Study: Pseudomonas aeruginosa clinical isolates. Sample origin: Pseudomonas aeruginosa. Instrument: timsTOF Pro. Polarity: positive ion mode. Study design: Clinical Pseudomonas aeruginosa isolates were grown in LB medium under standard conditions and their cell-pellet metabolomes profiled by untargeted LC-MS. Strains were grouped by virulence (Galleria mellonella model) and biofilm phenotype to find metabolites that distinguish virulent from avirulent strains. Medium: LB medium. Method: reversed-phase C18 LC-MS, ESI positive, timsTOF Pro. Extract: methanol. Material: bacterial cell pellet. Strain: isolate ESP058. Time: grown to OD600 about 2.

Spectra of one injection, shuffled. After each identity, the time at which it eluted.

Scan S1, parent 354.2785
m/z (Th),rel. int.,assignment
55.0546,3,
61.0093,22,
75.0248,4,
80.9467,4,
81.0183,19,
89.0411,3,
90.9771,7,
99.0625,9,
145.0538,5,
151.0940,4,
159.0675,35,C10H9NO+•
160.0720,6,
172.0762,100,C11H10NO+
173.0801,21,
184.1101,3,
186.0907,29,C12H12NO+
195.1197,3,
354.2803,82,C24H36NO+ (precursor)
Scan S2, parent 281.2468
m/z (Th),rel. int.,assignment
55.0539,94,C4H7+
67.0539,48,C5H7+
69.0692,100,C5H9+
71.0849,40,C5H11+
77.0378,27,C6H5+
81.0699,79,C6H9+
83.0847,93,C6H11+
95.0860,86,C7H11+
97.1019,72,C7H13+
107.0859,41,C8H11+
111.1162,29,C8H15+
119.0867,24,
121.1017,26,C9H13+
133.1016,62,C10H13+
135.1177,37,C10H15+
147.1190,24,
161.1333,22,
163.1486,34,C12H19+
Scan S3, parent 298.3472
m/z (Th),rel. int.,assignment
57.0690,2,C4H9+
58.0641,4,
71.0846,2,
72.0802,2,C4H10N+
74.0961,11,C4H12N+
84.9587,2,
100.0467,1,
110.0710,1,
162.0538,1,
172.0759,2,
175.1521,1,
184.0780,1,
185.0791,1,
185.1367,1,
189.1648,1,
209.0791,1,
227.0976,1,
298.3474,100,C20H44N+ (precursor)
Scan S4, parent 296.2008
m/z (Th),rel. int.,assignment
130.0647,4,C9H8N+
145.0528,4,C9H7NO+•
154.0654,4,C11H8N+
158.0604,5,C10H8NO+
159.0679,18,C10H9NO+•
167.0738,4,C12H9N+•
170.0613,3,
172.0763,18,C11H10NO+
183.0681,12,C12H9NO+•
184.0762,10,C12H10NO+
185.0836,5,C12H11NO+•
196.0755,16,C13H10NO+
197.0815,3,
198.0917,4,C13H12NO+
209.0846,4,
210.0917,16,C14H12NO+
224.1073,4,C15H14NO+
296.2014,100,C20H26NO+ (precursor)
Scan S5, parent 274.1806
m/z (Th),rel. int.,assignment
55.0542,2,C4H7+
70.9796,3,
77.0375,3,
88.0737,3,
120.0452,5,C7H6NO+
121.0472,3,
130.0664,12,
144.0464,5,
145.0506,4,
158.0608,5,C10H8NO+
159.0685,31,C10H9NO+•
162.0544,10,C9H8NO2+
172.0767,15,C11H10NO+
173.0841,2,
186.0921,11,C12H12NO+
187.0936,5,
196.0753,3,
274.1802,100,C17H24NO2+ (precursor)
Scan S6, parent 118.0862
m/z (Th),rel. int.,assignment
55.0545,63,C4H7+
72.0805,100,C4H10N+
76.0378,10,
118.0888,11,
Scan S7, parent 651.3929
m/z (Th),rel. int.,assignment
69.0696,19,C5H9+
71.0485,19,C4H7O+
83.0484,20,C5H7O+
85.0279,31,C4H5O2+
95.0850,8,C7H11+
97.0649,6,C6H9O+
111.0453,13,
111.1174,6,C8H15+
129.0543,16,C6H9O3+
135.1165,17,C10H15+
147.0666,21,
153.1277,59,C10H17O+
171.1383,100,C10H19O2+
189.1476,17,
201.0777,7,
239.0918,17,C12H15O5+
275.1144,14,
293.1259,6,
Scan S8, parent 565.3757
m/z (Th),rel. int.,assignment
226.9498,6,
292.1682,11,C18H23NNaO+
293.1714,5,
293.1955,2,
294.1832,100,C18H25NNaO+
295.1862,25,
296.1915,4,
297.1829,3,
312.1965,3,

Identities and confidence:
S1 (354.2785): Ion C24H36NO+, likely [M+H]+ of C24H35NO; structure open. Class: Quinolines and derivatives. Retention time: 1127 s.
Structure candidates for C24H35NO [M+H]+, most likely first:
CCCCCCCCC=CCCCCCc1cc(=O)c2ccccc2[nH]1 (in silico) (0.14)
none of these (0.86)
S2 (281.2468): The ion is C18H33O2+. Retention time: 987 s.
S3 (298.3472): The ion is C20H44N+. Retention time: 1036 s.
S4 (296.2008): The ion is best explained as C20H26NO+. Retention time: 948 s.
S5 (274.1806): Ion C17H24NO2+, likely [M+H]+ of C17H23NO2; structure open. Class: Quinolines and derivatives. Retention time: 846 s.
Structure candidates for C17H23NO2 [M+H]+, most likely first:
2-n-octyl-4-hydroxyquinoline N-oxide, CCCCCCCCc1cc(O)c2ccccc2[n+]1[O-] (0.23)
2-heptyl-1-methoxy-4(1H)-quinolinone, CCCCCCCc1cc(=O)c2ccccc2n1OC (0.03)
none of these (0.74)
S6 (118.0862): The ion is C5H12NO2+. Retention time: 1139 s.
S7 (651.3929): Ion C32H59O13+, likely [M+H]+ of C32H58O13; structure open. Retention time: 969 s.
Structure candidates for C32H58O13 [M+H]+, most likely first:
Rha-Rha-C10-C10, CCCCCCCC(CC(=O)O)OC(=O)CC(CCCCCCC)OC1OC(C)C(O)C(O)C1OC1OC(C)C(O)C(O)C1O (0.20)
CCCCCCCC(CC(=O)O)OC(=O)CC(CCCCCCC)OC1OC(C)C(O)C(OC2OC(C)C(O)C(O)C2O)C1O (0.05)
none of these (0.75)
S8 (565.3757): The ion is C36H50N2NaO2+. Retention time: 899 s.
